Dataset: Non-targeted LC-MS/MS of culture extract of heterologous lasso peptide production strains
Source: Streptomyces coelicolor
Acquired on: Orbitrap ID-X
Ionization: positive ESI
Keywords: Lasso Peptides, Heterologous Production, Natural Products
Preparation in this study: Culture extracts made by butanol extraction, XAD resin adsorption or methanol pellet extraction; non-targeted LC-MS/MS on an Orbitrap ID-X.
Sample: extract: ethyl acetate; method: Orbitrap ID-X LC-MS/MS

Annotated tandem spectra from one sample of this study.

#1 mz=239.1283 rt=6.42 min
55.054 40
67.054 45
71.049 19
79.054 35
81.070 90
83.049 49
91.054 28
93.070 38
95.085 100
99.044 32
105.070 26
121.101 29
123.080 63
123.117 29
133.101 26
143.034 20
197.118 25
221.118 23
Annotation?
C13H19O4+; most likely C13H18O4 as [M+H]+. No structure assigned. Confidence 0.94.
Peak formulas, by exact mass: 55.054: C4H7+; 67.054: C5H7+; 71.049: C4H7O+; 79.054: C6H7+; 81.070: C6H9+; 83.049: C5H7O+; 91.054: C7H7+; 93.070: C7H9+; 95.085: C7H11+; 99.044: C5H7O2+; 105.070: C8H9+; 121.101: C9H13+; 123.080: C8H11O+; 123.117: C9H15+; 133.101: C10H13+; 143.034: C6H7O4+ (loss of C7H12); 197.118: C11H17O3+ (loss of C2H2O); 221.118: C13H17O3+ (loss of H2O)

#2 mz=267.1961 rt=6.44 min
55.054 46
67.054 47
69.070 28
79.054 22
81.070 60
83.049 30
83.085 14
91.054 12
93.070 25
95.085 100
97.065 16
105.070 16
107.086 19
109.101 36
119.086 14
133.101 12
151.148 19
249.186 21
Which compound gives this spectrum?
Ion formula C16H27O3+; adduct and structure open. Confidence 0.99.
Peak formulas, by exact mass: 55.054: C4H7+; 67.054: C5H7+; 69.070: C5H9+; 79.054: C6H7+; 81.070: C6H9+; 83.049: C5H7O+; 83.085: C6H11+; 91.054: C7H7+; 93.070: C7H9+; 95.085: C7H11+; 97.065: C6H9O+; 105.070: C8H9+; 107.086: C8H11+; 109.101: C8H13+; 119.086: C9H11+; 133.101: C10H13+; 151.148: C11H19+; 249.186: C16H25O2+ (loss of H2O)

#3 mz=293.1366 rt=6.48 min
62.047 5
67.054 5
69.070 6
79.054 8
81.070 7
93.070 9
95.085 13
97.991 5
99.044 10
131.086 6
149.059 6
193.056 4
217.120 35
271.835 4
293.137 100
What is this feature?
Ion formula C14H22NaO5+; adduct and structure open. This ion alone may not settle the call. Confidence 0.96.
Peak formulas, by exact mass: 67.054: C5H7+; 69.070: C5H9+; 79.054: C6H7+; 81.070: C6H9+; 93.070: C7H9+; 95.085: C7H11+; 99.044: C5H7O2+; 131.086: C10H11+; 149.059: C9H9O2+; 217.120: C12H18NaO2+ (loss of C2H4O3); 293.137: C14H22NaO5+ precursor

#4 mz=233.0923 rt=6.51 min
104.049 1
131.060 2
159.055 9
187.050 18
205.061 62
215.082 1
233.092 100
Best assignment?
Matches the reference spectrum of nalidixic acid. Formula C12H12N2O3, ion [M+H]+, structure CCn1cc(C(=O)O)c(=O)c2ccc(C)nc21.
Peak formulas, by exact mass: 104.049: C7H6N+; 131.060: C8H7N2+; 159.055: C9H7N2O+ (loss of C3H6O2); 187.050: C10H7N2O2+ (loss of C2H6O); 205.061: C10H9N2O3+ (loss of C2H4); 215.082: C12H11N2O2+ (loss of H2O); 233.092: C12H13N2O3+ precursor

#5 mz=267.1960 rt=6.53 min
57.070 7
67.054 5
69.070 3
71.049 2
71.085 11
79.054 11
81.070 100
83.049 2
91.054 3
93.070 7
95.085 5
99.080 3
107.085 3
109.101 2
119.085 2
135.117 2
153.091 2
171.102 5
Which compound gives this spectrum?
Ion formula C16H27O3+; adduct and structure open. Confidence 0.97.
Peak formulas, by exact mass: 57.070: C4H9+; 67.054: C5H7+; 71.085: C5H11+; 79.054: C6H7+; 81.070: C6H9+; 93.070: C7H9+; 95.085: C7H11+; 171.102: C9H15O3+ (loss of C7H12)

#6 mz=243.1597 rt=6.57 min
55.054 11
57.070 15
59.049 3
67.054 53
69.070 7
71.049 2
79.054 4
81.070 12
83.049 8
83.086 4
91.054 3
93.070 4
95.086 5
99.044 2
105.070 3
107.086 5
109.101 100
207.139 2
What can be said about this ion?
C13H23O4+; most likely C13H22O4 as [M+H]+. No structure assigned. Confidence 0.95.
Peak formulas, by exact mass: 55.054: C4H7+; 57.070: C4H9+; 67.054: C5H7+; 69.070: C5H9+; 81.070: C6H9+; 83.049: C5H7O+; 83.086: C6H11+; 93.070: C7H9+; 95.086: C7H11+; 107.086: C8H11+; 109.101: C8H13+

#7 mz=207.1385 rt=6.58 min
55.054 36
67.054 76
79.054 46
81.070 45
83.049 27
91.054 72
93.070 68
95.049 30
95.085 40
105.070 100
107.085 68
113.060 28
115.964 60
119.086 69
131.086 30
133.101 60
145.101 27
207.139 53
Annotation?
Ion formula C13H19O2+; adduct and structure open. Confidence 1.00.
Peak formulas, by exact mass: 55.054: C4H7+; 67.054: C5H7+; 79.054: C6H7+; 81.070: C6H9+; 83.049: C5H7O+; 91.054: C7H7+; 93.070: C7H9+; 95.049: C6H7O+; 95.085: C7H11+; 105.070: C8H9+; 107.085: C8H11+; 113.060: C6H9O2+ (loss of C7H10); 119.086: C9H11+ (loss of C4H8O2); 131.086: C10H11+ (loss of C3H8O2); 133.101: C10H13+ (loss of C3H6O2); 145.101: C11H13+ (loss of C2H6O2); 207.139: C13H19O2+ precursor

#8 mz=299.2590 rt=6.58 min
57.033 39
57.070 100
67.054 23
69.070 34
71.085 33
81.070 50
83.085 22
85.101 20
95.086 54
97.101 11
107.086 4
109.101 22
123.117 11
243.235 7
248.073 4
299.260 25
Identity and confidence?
Ion formula C18H35O3+; adduct and structure open. Confidence 1.00.
Peak formulas, by exact mass: 57.033: C3H5O+; 57.070: C4H9+; 67.054: C5H7+; 69.070: C5H9+; 71.085: C5H11+; 81.070: C6H9+; 83.085: C6H11+; 85.101: C6H13+; 95.086: C7H11+; 97.101: C7H13+; 107.086: C8H11+; 109.101: C8H13+; 123.117: C9H15+; 299.260: C18H35O3+ precursor

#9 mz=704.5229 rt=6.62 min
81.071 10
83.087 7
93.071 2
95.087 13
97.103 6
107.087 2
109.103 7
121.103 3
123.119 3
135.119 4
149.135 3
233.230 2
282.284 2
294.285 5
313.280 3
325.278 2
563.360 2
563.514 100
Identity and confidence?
Ion formula C38H75NO8P+; adduct and structure open. Confidence 0.91.
Peak formulas, by exact mass: 563.514: C33H72O4P+

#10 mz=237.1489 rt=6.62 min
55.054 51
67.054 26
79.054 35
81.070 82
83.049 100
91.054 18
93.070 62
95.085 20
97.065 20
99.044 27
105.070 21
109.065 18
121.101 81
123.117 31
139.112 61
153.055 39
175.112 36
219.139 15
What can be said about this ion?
Ion formula C14H21O3+; adduct and structure open. Confidence 0.99.
Peak formulas, by exact mass: 55.054: C4H7+; 67.054: C5H7+; 79.054: C6H7+; 81.070: C6H9+; 83.049: C5H7O+; 91.054: C7H7+; 93.070: C7H9+; 95.085: C7H11+; 97.065: C6H9O+; 99.044: C5H7O2+; 105.070: C8H9+; 109.065: C7H9O+; 121.101: C9H13+; 123.117: C9H15+; 139.112: C9H15O+ (loss of C5H6O2); 153.055: C8H9O3+ (loss of C6H12); 175.112: C12H15O+ (loss of C2H6O2)

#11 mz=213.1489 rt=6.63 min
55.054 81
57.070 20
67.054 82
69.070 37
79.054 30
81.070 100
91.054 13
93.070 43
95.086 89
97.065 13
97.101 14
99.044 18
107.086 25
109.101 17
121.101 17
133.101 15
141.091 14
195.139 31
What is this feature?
Ion formula C12H21O3+; adduct and structure open. Confidence 1.00.
Peak formulas, by exact mass: 55.054: C4H7+; 57.070: C4H9+; 67.054: C5H7+; 69.070: C5H9+; 79.054: C6H7+; 81.070: C6H9+; 91.054: C7H7+; 93.070: C7H9+; 95.086: C7H11+; 97.065: C6H9O+; 97.101: C7H13+; 99.044: C5H7O2+; 107.086: C8H11+; 109.101: C8H13+; 121.101: C9H13+ (loss of C3H8O3); 133.101: C10H13+ (loss of C2H8O3); 141.091: C8H13O2+ (loss of C4H8O); 195.139: C12H19O2+ (loss of H2O)

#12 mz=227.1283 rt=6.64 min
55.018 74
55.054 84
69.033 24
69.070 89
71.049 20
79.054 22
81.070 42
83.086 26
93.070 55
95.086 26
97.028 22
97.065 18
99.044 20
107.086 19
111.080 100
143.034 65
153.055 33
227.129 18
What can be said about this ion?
Ion formula C12H19O4+; adduct and structure open. Confidence 1.00.
Peak formulas, by exact mass: 55.018: C3H3O+; 55.054: C4H7+; 69.033: C4H5O+; 69.070: C5H9+; 71.049: C4H7O+; 79.054: C6H7+; 81.070: C6H9+; 83.086: C6H11+; 93.070: C7H9+; 95.086: C7H11+; 97.028: C5H5O2+; 97.065: C6H9O+; 99.044: C5H7O2+; 107.086: C8H11+; 111.080: C7H11O+; 143.034: C6H7O4+ (loss of C6H12); 153.055: C8H9O3+ (loss of C4H10O); 227.129: C12H19O4+ precursor

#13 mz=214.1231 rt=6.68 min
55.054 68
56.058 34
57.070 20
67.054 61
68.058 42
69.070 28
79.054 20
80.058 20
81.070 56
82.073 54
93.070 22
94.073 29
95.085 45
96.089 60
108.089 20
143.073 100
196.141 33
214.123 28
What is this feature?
Ion formula C14H16NO+; adduct and structure open. Confidence 0.94.
Peak formulas, by exact mass: 55.054: C4H7+; 57.070: C4H9+; 67.054: C5H7+; 69.070: C5H9+; 79.054: C6H7+; 81.070: C6H9+; 93.070: C7H9+; 95.085: C7H11+; 143.073: C10H9N+•; 214.123: C14H16NO+ precursor

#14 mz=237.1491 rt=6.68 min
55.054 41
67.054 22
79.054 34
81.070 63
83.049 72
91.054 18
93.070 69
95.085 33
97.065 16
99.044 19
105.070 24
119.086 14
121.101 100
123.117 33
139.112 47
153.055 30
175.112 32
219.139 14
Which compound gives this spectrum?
Ion formula C14H21O3+; adduct and structure open. Confidence 0.99.
Peak formulas, by exact mass: 55.054: C4H7+; 67.054: C5H7+; 79.054: C6H7+; 81.070: C6H9+; 83.049: C5H7O+; 91.054: C7H7+; 93.070: C7H9+; 95.085: C7H11+; 97.065: C6H9O+; 99.044: C5H7O2+; 105.070: C8H9+; 119.086: C9H11+; 121.101: C9H13+; 123.117: C9H15+; 139.112: C9H15O+ (loss of C5H6O2); 153.055: C8H9O3+ (loss of C6H12); 175.112: C12H15O+ (loss of C2H6O2)

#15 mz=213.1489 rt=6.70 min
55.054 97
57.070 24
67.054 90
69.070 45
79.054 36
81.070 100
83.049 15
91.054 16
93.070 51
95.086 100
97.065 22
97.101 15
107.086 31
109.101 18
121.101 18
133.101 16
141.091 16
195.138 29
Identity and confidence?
Ion formula C12H21O3+; adduct and structure open. Confidence 1.00.
Peak formulas, by exact mass: 55.054: C4H7+; 57.070: C4H9+; 67.054: C5H7+; 69.070: C5H9+; 79.054: C6H7+; 81.070: C6H9+; 83.049: C5H7O+; 91.054: C7H7+; 93.070: C7H9+; 95.086: C7H11+; 97.065: C6H9O+; 97.101: C7H13+; 107.086: C8H11+; 109.101: C8H13+; 121.101: C9H13+ (loss of C3H8O3); 133.101: C10H13+ (loss of C2H8O3); 141.091: C8H13O2+ (loss of C4H8O); 195.138: C12H19O2+ (loss of H2O)

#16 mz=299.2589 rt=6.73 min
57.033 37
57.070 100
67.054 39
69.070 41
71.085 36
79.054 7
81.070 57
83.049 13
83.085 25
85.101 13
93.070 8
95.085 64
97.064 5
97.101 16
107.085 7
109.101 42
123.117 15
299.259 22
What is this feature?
Ion formula C18H35O3+; adduct and structure open. Class: Glycerolipids. Confidence 1.00.
Peak formulas, by exact mass: 57.033: C3H5O+; 57.070: C4H9+; 67.054: C5H7+; 69.070: C5H9+; 71.085: C5H11+; 79.054: C6H7+; 81.070: C6H9+; 83.049: C5H7O+; 83.085: C6H11+; 85.101: C6H13+; 93.070: C7H9+; 95.085: C7H11+; 97.064: C6H9O+; 97.101: C7H13+; 107.085: C8H11+; 109.101: C8H13+; 123.117: C9H15+; 299.259: C18H35O3+ precursor

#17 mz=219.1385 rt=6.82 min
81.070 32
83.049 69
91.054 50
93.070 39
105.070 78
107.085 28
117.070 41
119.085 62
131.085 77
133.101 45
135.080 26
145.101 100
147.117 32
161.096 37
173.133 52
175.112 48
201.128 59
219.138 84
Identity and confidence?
Ion formula C14H19O2+; adduct and structure open. Confidence 1.00.
Peak formulas, by exact mass: 81.070: C6H9+; 83.049: C5H7O+; 91.054: C7H7+; 93.070: C7H9+; 105.070: C8H9+; 107.085: C8H11+; 117.070: C9H9+; 119.085: C9H11+; 131.085: C10H11+ (loss of C4H8O2); 133.101: C10H13+ (loss of C4H6O2); 135.080: C9H11O+ (loss of C5H8O); 145.101: C11H13+ (loss of C3H6O2); 147.117: C11H15+ (loss of C3H4O2); 161.096: C11H13O+ (loss of C3H6O); 173.133: C13H17+ (loss of CH2O2); 175.112: C12H15O+ (loss of C2H4O); 201.128: C14H17O+ (loss of H2O); 219.138: C14H19O2+ precursor

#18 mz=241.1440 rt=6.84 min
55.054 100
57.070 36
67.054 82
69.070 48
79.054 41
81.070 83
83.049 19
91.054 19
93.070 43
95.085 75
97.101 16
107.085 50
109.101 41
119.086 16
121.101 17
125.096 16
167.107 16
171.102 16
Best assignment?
Ion formula C13H21O4+; adduct and structure open. Confidence 0.96.
Peak formulas, by exact mass: 55.054: C4H7+; 57.070: C4H9+; 67.054: C5H7+; 69.070: C5H9+; 79.054: C6H7+; 81.070: C6H9+; 83.049: C5H7O+; 91.054: C7H7+; 93.070: C7H9+; 95.085: C7H11+; 97.101: C7H13+; 107.085: C8H11+; 109.101: C8H13+; 119.086: C9H11+; 121.101: C9H13+; 125.096: C8H13O+; 167.107: C10H15O2+ (loss of C3H6O2); 171.102: C9H15O3+ (loss of C4H6O)

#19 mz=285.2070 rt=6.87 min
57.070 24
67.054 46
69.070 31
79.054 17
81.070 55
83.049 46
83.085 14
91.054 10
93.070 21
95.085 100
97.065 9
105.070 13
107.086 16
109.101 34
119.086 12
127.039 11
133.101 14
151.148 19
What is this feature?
Ion formula C16H29O4+; adduct and structure open. Confidence 1.00.
Peak formulas, by exact mass: 57.070: C4H9+; 67.054: C5H7+; 69.070: C5H9+; 79.054: C6H7+; 81.070: C6H9+; 83.049: C5H7O+; 83.085: C6H11+; 91.054: C7H7+; 93.070: C7H9+; 95.085: C7H11+; 97.065: C6H9O+; 105.070: C8H9+; 107.086: C8H11+; 109.101: C8H13+; 119.086: C9H11+; 127.039: C6H7O3+; 133.101: C10H13+; 151.148: C11H19+

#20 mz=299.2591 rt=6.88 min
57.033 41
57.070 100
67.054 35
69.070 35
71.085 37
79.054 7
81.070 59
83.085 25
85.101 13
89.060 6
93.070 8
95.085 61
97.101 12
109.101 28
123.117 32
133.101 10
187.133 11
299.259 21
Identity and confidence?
Ion formula C18H35O3+; adduct and structure open. Class: Glycerolipids. Confidence 1.00.
Peak formulas, by exact mass: 57.033: C3H5O+; 57.070: C4H9+; 67.054: C5H7+; 69.070: C5H9+; 71.085: C5H11+; 79.054: C6H7+; 81.070: C6H9+; 83.085: C6H11+; 85.101: C6H13+; 93.070: C7H9+; 95.085: C7H11+; 97.101: C7H13+; 109.101: C8H13+; 123.117: C9H15+; 133.101: C10H13+; 187.133: C10H19O3+; 299.259: C18H35O3+ precursor

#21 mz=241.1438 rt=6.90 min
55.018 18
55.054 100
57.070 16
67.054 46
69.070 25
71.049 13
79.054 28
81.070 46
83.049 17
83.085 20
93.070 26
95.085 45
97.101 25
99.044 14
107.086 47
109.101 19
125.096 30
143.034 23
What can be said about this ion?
C13H21O4+; most likely C13H20O4 as [M+H]+. No structure assigned. Confidence 0.87.
Peak formulas, by exact mass: 55.018: C3H3O+; 55.054: C4H7+; 57.070: C4H9+; 67.054: C5H7+; 69.070: C5H9+; 71.049: C4H7O+; 79.054: C6H7+; 81.070: C6H9+; 83.049: C5H7O+; 83.085: C6H11+; 93.070: C7H9+; 95.085: C7H11+; 97.101: C7H13+; 99.044: C5H7O2+; 107.086: C8H11+; 109.101: C8H13+; 125.096: C8H13O+; 143.034: C6H7O4+ (loss of C7H14)

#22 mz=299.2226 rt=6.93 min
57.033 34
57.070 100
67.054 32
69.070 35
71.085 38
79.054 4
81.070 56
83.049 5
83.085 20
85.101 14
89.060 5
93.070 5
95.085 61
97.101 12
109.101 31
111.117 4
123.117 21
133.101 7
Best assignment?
Ion formula C17H31O4+; adduct and structure open. Confidence 1.00.
Peak formulas, by exact mass: 57.033: C3H5O+; 57.070: C4H9+; 67.054: C5H7+; 69.070: C5H9+; 71.085: C5H11+; 79.054: C6H7+; 81.070: C6H9+; 83.049: C5H7O+; 83.085: C6H11+; 85.101: C6H13+; 93.070: C7H9+; 95.085: C7H11+; 97.101: C7H13+; 109.101: C8H13+; 111.117: C8H15+; 123.117: C9H15+; 133.101: C10H13+
Possible structures for C17H30O4 [M+H]+ (probability): CCCCCCCCCCCC(=O)C1C(=O)OCC1CO (in silico) 0.12; none of these 0.88

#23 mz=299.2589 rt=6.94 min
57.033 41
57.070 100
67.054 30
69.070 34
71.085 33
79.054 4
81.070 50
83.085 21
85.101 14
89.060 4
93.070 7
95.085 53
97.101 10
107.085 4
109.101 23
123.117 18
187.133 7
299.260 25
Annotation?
Ion formula C18H35O3+; adduct and structure open. Confidence 1.00.
Peak formulas, by exact mass: 57.033: C3H5O+; 57.070: C4H9+; 67.054: C5H7+; 69.070: C5H9+; 71.085: C5H11+; 79.054: C6H7+; 81.070: C6H9+; 83.085: C6H11+; 85.101: C6H13+; 93.070: C7H9+; 95.085: C7H11+; 97.101: C7H13+; 107.085: C8H11+; 109.101: C8H13+; 123.117: C9H15+; 187.133: C10H19O3+; 299.260: C18H35O3+ precursor

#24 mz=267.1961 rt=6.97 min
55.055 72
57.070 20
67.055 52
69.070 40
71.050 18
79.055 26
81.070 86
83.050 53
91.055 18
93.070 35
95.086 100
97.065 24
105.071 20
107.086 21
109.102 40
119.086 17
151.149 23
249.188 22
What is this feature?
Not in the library, but it fragments like b-Caryophyllene oxide (C=C1CCC2OC2(C)CCC2C1CC2(C)C) offset by +46.0055 = +CH2O2. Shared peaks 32, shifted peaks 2. Formula C16H26O3, [M+H]+. The scaffold is a hypothesis.
Peak formulas, by exact mass: 55.055: C4H7+; 57.070: C4H9+; 67.055: C5H7+; 69.070: C5H9+; 71.050: C4H7O+; 79.055: C6H7+; 81.070: C6H9+; 83.050: C5H7O+; 91.055: C7H7+; 93.070: C7H9+; 95.086: C7H11+; 97.065: C6H9O+; 105.071: C8H9+; 107.086: C8H11+; 109.102: C8H13+; 119.086: C9H11+

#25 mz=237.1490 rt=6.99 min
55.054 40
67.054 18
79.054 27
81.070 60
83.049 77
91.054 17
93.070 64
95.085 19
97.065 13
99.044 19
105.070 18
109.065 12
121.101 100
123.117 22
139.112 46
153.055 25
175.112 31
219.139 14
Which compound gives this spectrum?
Ion formula C14H21O3+; adduct and structure open. Confidence 0.99.
Peak formulas, by exact mass: 55.054: C4H7+; 67.054: C5H7+; 79.054: C6H7+; 81.070: C6H9+; 83.049: C5H7O+; 91.054: C7H7+; 93.070: C7H9+; 95.085: C7H11+; 97.065: C6H9O+; 99.044: C5H7O2+; 105.070: C8H9+; 109.065: C7H9O+; 121.101: C9H13+; 123.117: C9H15+; 139.112: C9H15O+ (loss of C5H6O2); 153.055: C8H9O3+ (loss of C6H12); 175.112: C12H15O+ (loss of C2H6O2)

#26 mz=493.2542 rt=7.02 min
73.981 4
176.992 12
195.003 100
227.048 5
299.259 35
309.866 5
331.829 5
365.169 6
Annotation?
Lipid LPG 15:0 (C21H43O9P, [M+Na]+); chains and positions are not fixed. Confidence 0.91.
Peak formulas, by exact mass: 176.992: C3H7NaO5P+; 195.003: C3H9NaO6P+; 365.169: C14H31NaO7P+

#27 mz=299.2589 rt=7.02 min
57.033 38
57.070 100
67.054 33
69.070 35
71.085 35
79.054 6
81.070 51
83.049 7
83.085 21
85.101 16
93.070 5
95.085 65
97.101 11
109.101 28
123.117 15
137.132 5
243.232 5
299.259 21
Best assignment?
Ion formula C18H35O3+; adduct and structure open. Confidence 1.00.
Peak formulas, by exact mass: 57.033: C3H5O+; 57.070: C4H9+; 67.054: C5H7+; 69.070: C5H9+; 71.085: C5H11+; 79.054: C6H7+; 81.070: C6H9+; 83.049: C5H7O+; 83.085: C6H11+; 85.101: C6H13+; 93.070: C7H9+; 95.085: C7H11+; 97.101: C7H13+; 109.101: C8H13+; 123.117: C9H15+; 137.132: C10H17+; 243.232: C15H31O2+ (loss of C3H4O); 299.259: C18H35O3+ precursor

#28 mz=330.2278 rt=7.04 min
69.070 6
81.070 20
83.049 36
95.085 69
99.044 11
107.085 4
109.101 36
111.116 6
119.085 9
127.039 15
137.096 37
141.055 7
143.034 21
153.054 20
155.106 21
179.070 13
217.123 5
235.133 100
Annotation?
Ion formula C17H32NO5+; adduct and structure open. Confidence 0.93.
Peak formulas, by exact mass: 69.070: C5H9+; 81.070: C6H9+; 83.049: C5H7O+; 95.085: C7H11+; 99.044: C5H7O2+; 107.085: C8H11+; 109.101: C8H13+; 111.116: C8H15+; 119.085: C9H11+; 127.039: C6H7O3+; 137.096: C9H13O+; 141.055: C7H9O3+; 143.034: C6H7O4+; 153.054: C8H9O3+; 155.106: C9H15O2+; 179.070: C10H11O3+; 217.123: C14H17O2+; 235.133: C14H19O3+ (loss of C3H13NO2)

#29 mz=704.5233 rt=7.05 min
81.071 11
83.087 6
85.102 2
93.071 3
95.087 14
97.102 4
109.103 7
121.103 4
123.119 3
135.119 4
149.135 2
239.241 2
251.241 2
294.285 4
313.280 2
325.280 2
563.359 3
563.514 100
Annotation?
Ion formula C38H75NO8P+; adduct and structure open. Confidence 0.91.
Peak formulas, by exact mass: 563.514: C33H72O4P+
